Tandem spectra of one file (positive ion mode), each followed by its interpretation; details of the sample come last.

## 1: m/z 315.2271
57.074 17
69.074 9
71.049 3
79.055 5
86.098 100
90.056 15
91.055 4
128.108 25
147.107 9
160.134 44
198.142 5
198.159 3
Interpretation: C16H31N2O4+; most likely C16H30N2O4 as [M+H]+. No structure assigned. Class: Carboxylic acids and derivatives. Confidence 0.96. It comes off at 20.5 min.

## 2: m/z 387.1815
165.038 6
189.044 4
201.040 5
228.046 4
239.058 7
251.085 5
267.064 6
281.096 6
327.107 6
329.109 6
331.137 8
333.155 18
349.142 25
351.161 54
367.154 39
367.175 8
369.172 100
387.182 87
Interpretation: Level 4: C20H23FN4O3 | [M+H]+. It comes off at 19.8 min.

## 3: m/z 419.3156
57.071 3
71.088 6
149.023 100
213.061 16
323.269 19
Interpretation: The ion is C26H43O4+. Class: Benzene and substituted derivatives. Confidence 1.00. It comes off at 20.1 min.
Possible structures for C26H42O4 [M+H]+ (probability): Diisononyl phthalate, CC(C)CCCCCCOC(=O)c1ccccc1C(=O)OCCCCCCC(C)C (26%); Dinonyl phthalate, CCCCCCCCCOC(=O)c1ccccc1C(=O)OCCCCCCCCC (3%); Octyl decyl phthalate, CCCCCCCCCCOC(=O)c1ccccc1C(=O)OCCCCCCCC (3%); other (68%)

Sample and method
Source given for the study: vinegar
Acquired on: Agilent 5977B,  TripleTOF5600
Material: commercial vinegar
Study: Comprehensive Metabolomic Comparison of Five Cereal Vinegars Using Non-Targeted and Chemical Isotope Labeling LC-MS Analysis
